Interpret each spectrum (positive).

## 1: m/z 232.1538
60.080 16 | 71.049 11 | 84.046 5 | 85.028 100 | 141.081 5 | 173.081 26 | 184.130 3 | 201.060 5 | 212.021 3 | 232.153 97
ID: [M+H]+ of CAR 4:0, C11H21NO4 (rule-based lipid annotation). RT 2.7 min.
Fragment ions: 60.080 C3H10N+; 71.049 C4H7O+; 85.028 C4H5O2+; 173.081 C8H13O4+; 232.153 C11H22NO4+ (precursor)

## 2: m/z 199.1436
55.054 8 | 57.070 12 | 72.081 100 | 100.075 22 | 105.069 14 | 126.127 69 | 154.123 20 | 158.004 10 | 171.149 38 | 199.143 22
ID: Ion formula C10H19N2O2+; adduct and structure open. Estimated probability 1.00. RT 3.5 min.
Fragment ions: 55.054 C4H7+; 57.070 C4H9+; 72.081 C4H10N+; 100.075 C5H10NO+; 105.069 C8H9+; 126.127 C8H16N+; 154.123 C9H16NO+; 171.149 C9H19N2O+; 199.143 C10H19N2O2+ (precursor)

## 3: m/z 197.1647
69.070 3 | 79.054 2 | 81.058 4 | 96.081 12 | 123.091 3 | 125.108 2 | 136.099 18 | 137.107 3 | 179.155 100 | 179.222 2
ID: Ion formula C11H21N2O+; adduct and structure open. Estimated probability 1.00. RT 3.1 min.
Fragment ions: 96.081 C6H10N+; 136.099 C8H12N2+•; 179.155 C11H19N2+

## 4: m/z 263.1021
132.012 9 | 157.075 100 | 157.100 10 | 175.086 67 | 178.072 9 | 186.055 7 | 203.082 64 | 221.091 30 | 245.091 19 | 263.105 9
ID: Ion C13H15N2O4+, likely [M+H]+ of C13H14N2O4; structure open. Likely class: Indoles and derivatives. Estimated probability 0.95. RT 3.7 min.
Fragment ions: 157.075 C10H9N2+; 175.086 C10H11N2O+; 186.055 C11H8NO2+; 203.082 C11H11N2O2+; 221.091 C11H13N2O3+; 245.091 C13H13N2O3+; 263.105 C13H15N2O4+ (precursor)
Ranked candidates for C13H14N2O4 [M+H]+: CC(=O)N1C(C(=O)O)CC2(O)c3ccccc3NC12, p=0.40; 2-acetamido-3-(2-oxo-1,3-dihydroindol-3-yl)propanoic acid, CC(=O)NC(CC1C(=O)Nc2ccccc21)C(=O)O, p=0.16; none of these, p=0.44

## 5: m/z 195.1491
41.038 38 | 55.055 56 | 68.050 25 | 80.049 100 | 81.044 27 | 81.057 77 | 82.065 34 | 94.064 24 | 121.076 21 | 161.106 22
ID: Ion formula C11H19N2O+; adduct and structure open. Estimated probability 1.00. RT 2.9 min.
Fragment ions: 41.038 C3H5+; 55.055 C4H7+; 68.050 C4H6N+; 80.049 C5H6N+; 81.044 C4H5N2+; 82.065 C5H8N+; 94.064 C6H8N+; 121.076 C7H9N2+; 161.106 C10H13N2+

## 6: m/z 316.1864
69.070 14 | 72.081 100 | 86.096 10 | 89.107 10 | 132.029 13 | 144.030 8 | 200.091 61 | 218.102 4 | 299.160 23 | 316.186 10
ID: Ion C14H26N3O5+, likely [M+H]+ of C14H25N3O5; structure open. Likely class: Carboxylic acids and derivatives. Estimated probability 0.99. RT 2.7 min.
Fragment ions: 69.070 C5H9+; 72.081 C4H10N+; 86.096 C5H12N+; 89.107 C4H13N2+; 132.029 C4H6NO4+; 144.030 C5H6NO4+; 200.091 C9H14NO4+; 218.102 C9H16NO5+; 299.160 C14H23N2O5+; 316.186 C14H26N3O5+ (precursor)
Ranked candidates for C14H25N3O5 [M+H]+: CC(C)CC(NC(=O)C1OC1C(=O)O)C(=O)NCCCCN, p=0.37; CCC(C)C(NC(=O)C1OC1C(=O)O)C(=O)NCCCCN, p=0.11; none of these, p=0.52

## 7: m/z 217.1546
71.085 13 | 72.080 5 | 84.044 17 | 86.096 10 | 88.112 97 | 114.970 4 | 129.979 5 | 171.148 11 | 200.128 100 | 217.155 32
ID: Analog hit: Theanine | CCNC(=O)CCC(N)C(=O)O | [M+H]+ | delta +42.0470 | +C3H6. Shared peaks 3, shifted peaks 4. Ion C10H21N2O3+, neutral C10H20N2O3. Treat the relationship as a lead only. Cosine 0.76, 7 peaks. RT 3.3 min.
Fragment ions: 84.044 C4H6NO+; 88.112 C5H14N+; 171.148 C9H19N2O+; 200.128 C10H18NO3+; 217.155 C10H21N2O3+ (precursor)

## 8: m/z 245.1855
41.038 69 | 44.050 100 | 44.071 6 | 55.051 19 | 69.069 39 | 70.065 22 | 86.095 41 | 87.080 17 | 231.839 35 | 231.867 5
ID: Ion C12H25N2O3+, likely [M+H]+ of C12H24N2O3; structure open. Estimated probability 0.95. RT 3.4 min.
Fragment ions: 41.038 C3H5+; 44.050 C2H6N+; 69.069 C5H9+; 70.065 C4H8N+; 86.095 C5H12N+; 87.080 C5H11O+

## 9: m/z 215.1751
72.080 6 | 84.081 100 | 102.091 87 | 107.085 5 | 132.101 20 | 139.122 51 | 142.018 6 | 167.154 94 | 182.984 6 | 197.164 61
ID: Ion C11H23N2O2+, likely [M+H]+ of C11H22N2O2; structure open. Estimated probability 0.76. RT 3.1 min.
Fragment ions: 72.080 C4H10N+; 84.081 C5H10N+; 102.091 C5H12NO+; 107.085 C8H11+; 132.101 C6H14NO2+; 139.122 C8H15N2+; 167.154 C10H19N2+; 197.164 C11H21N2O+

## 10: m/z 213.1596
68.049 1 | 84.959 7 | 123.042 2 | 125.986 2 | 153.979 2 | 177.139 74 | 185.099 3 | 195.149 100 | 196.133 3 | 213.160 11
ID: Best ion formula, uncertain: C11H21N2O2+. Estimated probability 0.88. RT 2.7 min.
Fragment ions: 177.139 C11H17N2+; 195.149 C11H19N2O+; 213.160 C11H21N2O2+ (precursor)

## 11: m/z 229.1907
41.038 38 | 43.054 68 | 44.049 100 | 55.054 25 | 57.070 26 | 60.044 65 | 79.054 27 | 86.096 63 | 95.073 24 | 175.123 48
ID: Ion C12H25N2O2+, likely [M+H]+ of C12H24N2O2; structure open. Estimated probability 0.91. RT 3.5 min.
Fragment ions: 41.038 C3H5+; 43.054 C3H7+; 44.049 C2H6N+; 55.054 C4H7+; 57.070 C4H9+; 60.044 C2H6NO+; 79.054 C6H7+; 86.096 C5H12N+

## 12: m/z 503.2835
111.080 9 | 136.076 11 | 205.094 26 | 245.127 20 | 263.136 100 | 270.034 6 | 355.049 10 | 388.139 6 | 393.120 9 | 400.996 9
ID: Ion C24H40N4NaO6+, likely [2M+Na]+ of C12H20N2O3; structure open. This ion alone may not settle the call. Estimated probability 0.93. RT 3.4 min.
Fragment ions: 111.080 C7H11O+; 205.094 C9H14N2NaO2+; 245.127 C14H17N2O2+; 263.136 C12H20N2NaO3+

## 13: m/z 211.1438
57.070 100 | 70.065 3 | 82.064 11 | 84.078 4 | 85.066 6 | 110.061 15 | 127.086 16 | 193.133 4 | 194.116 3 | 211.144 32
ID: Ion C11H19N2O2+, likely [M+H]+ of C11H18N2O2; structure open. Estimated probability 0.85. RT 4.2 min.
Fragment ions: 57.070 C4H9+; 82.064 C5H8N+; 110.061 C6H8NO+; 127.086 C6H11N2O+; 193.133 C11H17N2O+; 211.144 C11H19N2O2+ (precursor)

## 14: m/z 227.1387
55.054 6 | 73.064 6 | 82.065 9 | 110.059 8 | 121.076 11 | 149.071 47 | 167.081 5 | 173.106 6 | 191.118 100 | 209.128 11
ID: Ion C11H19N2O3+, likely [M+H]+ of C11H18N2O3; structure open. Estimated probability 0.94. RT 4.0 min.
Fragment ions: 55.054 C4H7+; 73.064 C4H9O+; 82.065 C5H8N+; 110.059 C6H8NO+; 121.076 C7H9N2+; 149.071 C8H9N2O+; 167.081 C8H11N2O2+; 173.106 C11H13N2+; 191.118 C11H15N2O+; 209.128 C11H17N2O2+

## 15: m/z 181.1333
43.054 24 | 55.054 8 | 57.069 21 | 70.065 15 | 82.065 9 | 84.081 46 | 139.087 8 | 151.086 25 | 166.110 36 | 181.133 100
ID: Ion C10H17N2O+, likely [M+H]+ of C10H16N2O; structure open. Estimated probability 0.91. RT 4.1 min.
Fragment ions: 43.054 C3H7+; 55.054 C4H7+; 57.069 C4H9+; 70.065 C4H8N+; 82.065 C5H8N+; 84.081 C5H10N+; 139.087 C7H11N2O+; 151.086 C8H11N2O+; 166.110 C9H14N2O+•; 181.133 C10H17N2O+ (precursor)

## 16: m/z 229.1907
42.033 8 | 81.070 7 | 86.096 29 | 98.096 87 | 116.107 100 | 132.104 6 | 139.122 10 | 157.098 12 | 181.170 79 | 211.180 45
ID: Ion C12H25N2O2+, likely [M+H]+ of C12H24N2O2; structure open. Estimated probability 0.93. RT 4.2 min.
Fragment ions: 81.070 C6H9+; 86.096 C5H12N+; 98.096 C6H12N+; 116.107 C6H14NO+; 139.122 C8H15N2+; 181.170 C11H21N2+; 211.180 C12H23N2O+
Ranked candidates for C12H24N2O2 [M+H]+: 2-amino-4-methyl-N-[(2S)-1-oxohexan-2-yl]pentanamide, CCCCC(C=O)NC(=O)C(N)CC(C)C, p=0.07; CC(C)CC(C=O)NC(=O)C(N)CC(C)C, p=0.06; none of these, p=0.87

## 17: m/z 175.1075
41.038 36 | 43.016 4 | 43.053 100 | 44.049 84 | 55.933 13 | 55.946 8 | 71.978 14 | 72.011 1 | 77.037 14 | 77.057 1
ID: Ion C7H15N2O3+, likely [M+H]+ of C7H14N2O3; structure open. Estimated probability 0.97. RT 3.6 min.
Fragment ions: 41.038 C3H5+; 43.053 C3H7+; 44.049 C2H6N+
Ranked candidates for C7H14N2O3 [M+H]+: CC(C)CC(NC(N)=O)C(=O)O, p=0.12; carbamoyl (2S)-2-amino-4-methylpentanoate, CC(C)CC(N)C(=O)OC(N)=O, p=0.06; none of these, p=0.82

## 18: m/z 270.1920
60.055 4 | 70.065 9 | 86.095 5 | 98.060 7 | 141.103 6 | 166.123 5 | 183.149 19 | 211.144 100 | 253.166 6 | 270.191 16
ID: Ion C12H24N5O2+, likely [M+H]+ of C12H23N5O2; structure open. Estimated probability 0.96. RT 2.5 min.
Fragment ions: 70.065 C4H8N+; 86.095 C5H12N+; 98.060 C5H8NO+; 141.103 C7H13N2O+; 183.149 C10H19N2O+; 211.144 C11H19N2O2+; 253.166 C12H21N4O2+; 270.191 C12H24N5O2+ (precursor)
Ranked candidates for C12H23N5O2 [M+H]+: cyclo(L-Leu-Arg), CC(C)CC1NC(=O)C(CCCNC(=N)N)NC1=O, p=0.44; CCC(C)C1NC(=O)C(CCCNC(=N)N)NC1=O (in silico), p=0.07; none of these, p=0.49

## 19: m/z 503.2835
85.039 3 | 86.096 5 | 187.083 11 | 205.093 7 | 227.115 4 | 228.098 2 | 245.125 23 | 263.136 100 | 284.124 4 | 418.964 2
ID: Ion C24H40N4NaO6+, likely [2M+Na]+ of C12H20N2O3; structure open. This ion alone may not settle the call. Estimated probability 0.92. RT 4.0 min.
Fragment ions: 86.096 C5H12N+; 187.083 C9H12N2NaO+; 205.093 C6H13N4O4+; 263.136 C12H20N2NaO3+

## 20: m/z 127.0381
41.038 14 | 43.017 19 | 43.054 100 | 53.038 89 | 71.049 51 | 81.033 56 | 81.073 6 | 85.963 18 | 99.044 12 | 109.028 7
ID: Ion formula C6H7O3+; adduct and structure open. Estimated probability 1.00. RT 2.9 min.
Fragment ions: 41.038 C3H5+; 43.054 C3H7+; 53.038 C4H5+; 71.049 C4H7O+; 81.033 C5H5O+; 99.044 C5H7O2+; 109.028 C6H5O2+

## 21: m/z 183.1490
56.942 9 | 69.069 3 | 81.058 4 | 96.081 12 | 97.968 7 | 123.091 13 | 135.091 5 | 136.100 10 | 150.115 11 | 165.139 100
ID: Ion formula C10H19N2O+; adduct and structure open. Estimated probability 0.99. Possibly an in-source product of scan 18. RT 2.5 min.
Fragment ions: 96.081 C6H10N+; 123.091 C7H11N2+; 135.091 C8H11N2+; 136.100 C8H12N2+•; 150.115 C9H14N2+•; 165.139 C10H17N2+

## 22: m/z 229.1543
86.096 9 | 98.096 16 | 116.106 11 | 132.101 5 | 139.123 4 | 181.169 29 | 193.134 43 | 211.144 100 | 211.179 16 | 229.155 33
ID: Ion C11H21N2O3+, likely [M+H]+ of C11H20N2O3; structure open. Estimated probability 0.94. RT 3.5 min.
Fragment ions: 86.096 C5H12N+; 98.096 C6H12N+; 116.106 C6H14NO+; 132.101 C6H14NO2+; 193.134 C11H17N2O+; 211.144 C11H19N2O2+; 229.155 C11H21N2O3+ (precursor)

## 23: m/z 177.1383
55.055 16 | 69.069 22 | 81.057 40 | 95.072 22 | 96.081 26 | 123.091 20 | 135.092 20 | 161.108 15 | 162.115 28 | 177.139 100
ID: Ion formula C11H17N2+; adduct and structure open. Estimated probability 0.94. RT 2.5 min.
Fragment ions: 55.055 C4H7+; 69.069 C5H9+; 96.081 C6H10N+; 123.091 C7H11N2+; 135.092 C8H11N2+; 161.108 C10H13N2+; 162.115 C10H14N2+•; 177.139 C11H17N2+ (precursor)

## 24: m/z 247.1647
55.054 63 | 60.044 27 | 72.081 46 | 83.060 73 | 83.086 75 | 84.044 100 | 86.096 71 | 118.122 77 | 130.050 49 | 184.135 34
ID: Ion C11H23N2O4+, likely [M+H]+ of C11H22N2O4; structure open. Likely class: Carboxylic acids and derivatives. Estimated probability 0.96. RT 2.7 min.
Fragment ions: 55.054 C4H7+; 60.044 C2H6NO+; 72.081 C4H10N+; 83.060 C4H7N2+; 84.044 C4H6NO+; 86.096 C5H12N+; 118.122 C6H16NO+; 130.050 C5H8NO3+

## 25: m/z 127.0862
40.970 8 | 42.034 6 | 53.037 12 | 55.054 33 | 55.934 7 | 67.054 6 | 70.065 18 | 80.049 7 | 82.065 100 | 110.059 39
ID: Ion formula C6H11N2O+; adduct and structure open. Estimated probability 1.00. RT 4.4 min.
Fragment ions: 42.034 C2H4N+; 53.037 C4H5+; 55.054 C4H7+; 67.054 C5H7+; 70.065 C4H8N+; 80.049 C5H6N+; 82.065 C5H8N+; 110.059 C6H8NO+

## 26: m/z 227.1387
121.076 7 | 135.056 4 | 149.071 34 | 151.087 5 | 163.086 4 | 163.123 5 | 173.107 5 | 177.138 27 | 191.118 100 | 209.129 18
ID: Ion C11H19N2O3+, likely [M+H]+ of C11H18N2O3; structure open. Estimated probability 0.95. RT 3.3 min.
Fragment ions: 121.076 C7H9N2+; 149.071 C8H9N2O+; 151.087 C8H11N2O+; 163.086 C9H11N2O+; 163.123 C10H15N2+; 173.107 C11H13N2+; 191.118 C11H15N2O+

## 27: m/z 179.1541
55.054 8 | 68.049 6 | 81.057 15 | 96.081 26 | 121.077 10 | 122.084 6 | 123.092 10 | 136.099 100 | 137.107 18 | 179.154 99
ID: Ion C11H19N2+, likely [M+H]+ of C11H18N2; structure open. Estimated probability 0.95. RT 3.2 min.
Fragment ions: 55.054 C4H7+; 68.049 C4H6N+; 96.081 C6H10N+; 121.077 C7H9N2+; 123.092 C7H11N2+; 136.099 C8H12N2+•; 137.107 C8H13N2+; 179.154 C11H19N2+ (precursor)

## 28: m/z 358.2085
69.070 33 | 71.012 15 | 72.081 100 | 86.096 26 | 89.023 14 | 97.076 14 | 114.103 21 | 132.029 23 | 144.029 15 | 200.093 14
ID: [M+H]+ of 3-[[(2S)-1-(4-carbamimidamidobutylamino)-4-methyl-1-oxopentan-2-yl]carbamoyl]oxirane-2-carboxylic acid (C15H27N5O5); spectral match. CC(C)CC(NC(=O)C1OC1C(=O)O)C(=O)NCCCCN=C(N)N Regioisomers cannot be ruled out by MS2. RT 3.0 min.
Fragment ions: 69.070 C5H9+; 71.012 C3H3O2+; 72.081 C4H10N+; 86.096 C5H12N+; 89.023 C3H5O3+; 97.076 C5H9N2+; 114.103 C5H12N3+; 132.029 C4H6NO4+; 144.029 C5H6NO4+

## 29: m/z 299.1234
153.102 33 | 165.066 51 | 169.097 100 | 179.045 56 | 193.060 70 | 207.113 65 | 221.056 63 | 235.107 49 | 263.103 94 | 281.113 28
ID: Best ion formula, uncertain: C13H19N2O6+. Estimated probability 0.79. RT 3.8 min.
Fragment ions: 153.102 C8H13N2O+; 165.066 C8H9N2O2+; 169.097 C8H13N2O2+; 179.045 C8H7N2O3+; 193.060 C9H9N2O3+; 207.113 C11H15N2O2+; 235.107 C12H15N2O3+; 263.103 C13H15N2O4+; 281.113 C13H17N2O5+

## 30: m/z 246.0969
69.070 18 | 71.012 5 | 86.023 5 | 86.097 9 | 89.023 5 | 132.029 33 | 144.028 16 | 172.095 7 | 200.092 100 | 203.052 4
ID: Ion C10H16NO6+, likely [M+H]+ of C10H15NO6; structure open. Estimated probability 0.99. RT 3.7 min.
Fragment ions: 69.070 C5H9+; 71.012 C3H3O2+; 86.023 C3H4NO2+; 89.023 C3H5O3+; 132.029 C4H6NO4+; 144.028 C5H6NO4+; 200.092 C9H14NO4+
Ranked candidates for C10H15NO6 [M+H]+: CC(C)CC(NC(=O)C1OC1C(=O)O)C(=O)O, p=0.12; CCC(C)C(NC(=O)C1OC1C(=O)O)C(=O)O (in silico), p=0.09; none of these, p=0.79

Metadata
Organism: Aspergillus section Flavi
MS platform: Agilent Quadrupole Time-of-Flight LC/MS
Preparation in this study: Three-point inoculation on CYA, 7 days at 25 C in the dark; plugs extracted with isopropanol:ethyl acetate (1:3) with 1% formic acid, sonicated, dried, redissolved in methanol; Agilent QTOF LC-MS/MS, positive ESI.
Time: 7 days
Material: agar culture plugs
Medium: Czapek yeast agar (CYA)
Extract: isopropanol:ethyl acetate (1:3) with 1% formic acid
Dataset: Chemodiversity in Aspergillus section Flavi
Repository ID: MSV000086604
